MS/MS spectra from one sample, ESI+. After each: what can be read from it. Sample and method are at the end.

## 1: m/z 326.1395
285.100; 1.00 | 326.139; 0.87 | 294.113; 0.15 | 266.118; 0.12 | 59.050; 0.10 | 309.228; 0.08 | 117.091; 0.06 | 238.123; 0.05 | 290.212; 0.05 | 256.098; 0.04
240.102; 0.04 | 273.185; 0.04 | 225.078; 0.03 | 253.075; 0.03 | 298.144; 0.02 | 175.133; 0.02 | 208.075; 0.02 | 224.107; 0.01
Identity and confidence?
The ion is C19H20NO4+. tR 19.3 min.
Candidates for C19H19NO4 [M+H]+, with the chance of each: C=CCC12C(=O)C=CC3(OC)OC(C)C(=O)N(c4ccccc41)C32 (13%); other (87%)
Peaks: m/z 326.139 precursor; m/z 294.113 C18H16NO3+ (CH4O lost); m/z 285.100 C16H15NO4+•; m/z 266.118 C17H16NO2+ (C2H4O2 lost); m/z 256.098 C15H14NO3+ (C4H6O lost); m/z 238.123 C16H16NO+ (C3H4O3 lost); m/z 117.091 C6H13O2+; m/z 59.050 C3H7O+

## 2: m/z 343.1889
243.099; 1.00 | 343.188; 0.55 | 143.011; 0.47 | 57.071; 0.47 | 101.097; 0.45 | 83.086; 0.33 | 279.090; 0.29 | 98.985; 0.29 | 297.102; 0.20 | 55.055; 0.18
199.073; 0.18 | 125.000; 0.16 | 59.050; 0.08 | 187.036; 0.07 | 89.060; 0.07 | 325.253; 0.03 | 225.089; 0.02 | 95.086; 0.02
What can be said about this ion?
Likely formula C14H31O7P ([M+H]+, ion C14H32O7P+). Class: Organic phosphoric acids and derivatives. tR 19.3 min.
Candidates for C14H31O7P [M+H]+, with the chance of each: bis(2-butoxyethyl) 2-hydroxyethyl phosphate, CCCCOCCOP(=O)(OCCO)OCCOCCCC (30%); CCCCOCCOCCOP(=O)(O)OCCOCCCC (in silico) (11%); other (59%)
Peaks: m/z 343.188 precursor; m/z 243.099 C8H20O6P+; m/z 199.073 C6H16O5P+; m/z 187.036 C4H12O6P+; m/z 143.011 C2H8O5P+; m/z 125.000 C2H6O4P+; m/z 101.097 C6H13O+; m/z 98.985 H4O4P+; m/z 89.060 C4H9O2+; m/z 83.086 C6H11+; m/z 59.050 C3H7O+; m/z 57.071 C4H9+; m/z 55.055 C4H7+

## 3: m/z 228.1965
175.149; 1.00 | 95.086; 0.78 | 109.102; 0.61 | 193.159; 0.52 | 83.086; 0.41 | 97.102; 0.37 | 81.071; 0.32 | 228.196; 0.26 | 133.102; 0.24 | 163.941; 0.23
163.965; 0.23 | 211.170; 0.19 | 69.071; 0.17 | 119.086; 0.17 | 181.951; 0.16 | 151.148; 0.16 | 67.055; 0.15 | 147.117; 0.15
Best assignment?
The ion is C13H26NO2+. Class: Fatty Acyls. tR 19.4 min.
Peaks: m/z 228.196 precursor; m/z 211.170 C13H23O2+ (NH3 lost); m/z 193.159 C13H21O+ (H2O + NH3 lost); m/z 175.149 C13H19+ (2 H2O + NH3 lost); m/z 151.148 C11H19+ (C2H7NO2 lost); m/z 147.117 C11H15+ (C2H11NO2 lost); m/z 133.102 C10H13+ (C3H13NO2 lost); m/z 119.086 C9H11+; m/z 109.102 C8H13+; m/z 97.102 C7H13+; m/z 95.086 C7H11+; m/z 83.086 C6H11+; m/z 81.071 C6H9+; m/z 69.071 C5H9+; m/z 67.055 C5H7+

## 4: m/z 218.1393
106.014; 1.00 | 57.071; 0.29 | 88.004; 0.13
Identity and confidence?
The ion is C10H20NO4+. tR 19.8 min.
Peaks: m/z 106.014 C2H4NO4+; m/z 88.004 C2H2NO3+; m/z 57.071 C4H9+

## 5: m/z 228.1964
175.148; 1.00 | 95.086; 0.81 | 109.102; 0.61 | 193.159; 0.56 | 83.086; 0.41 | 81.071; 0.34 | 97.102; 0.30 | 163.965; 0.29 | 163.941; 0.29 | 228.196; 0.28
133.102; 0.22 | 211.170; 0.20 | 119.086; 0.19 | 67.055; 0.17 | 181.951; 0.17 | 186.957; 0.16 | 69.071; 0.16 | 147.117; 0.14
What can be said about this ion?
The ion is C13H26NO2+. Class: Fatty Acyls. tR 20.0 min.
Peaks: m/z 228.196 precursor; m/z 211.170 C13H23O2+ (NH3 lost); m/z 193.159 C13H21O+ (H2O + NH3 lost); m/z 175.148 C13H19+ (2 H2O + NH3 lost); m/z 147.117 C11H15+ (C2H11NO2 lost); m/z 133.102 C10H13+ (C3H13NO2 lost); m/z 119.086 C9H11+; m/z 109.102 C8H13+; m/z 97.102 C7H13+; m/z 95.086 C7H11+; m/z 83.086 C6H11+; m/z 81.071 C6H9+; m/z 69.071 C5H9+; m/z 67.055 C5H7+

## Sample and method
Species: Piper betle
Acquired on: Q Exactive
Study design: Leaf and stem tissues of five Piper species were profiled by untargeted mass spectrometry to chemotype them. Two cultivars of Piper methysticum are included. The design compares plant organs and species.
Material: leaf
Study: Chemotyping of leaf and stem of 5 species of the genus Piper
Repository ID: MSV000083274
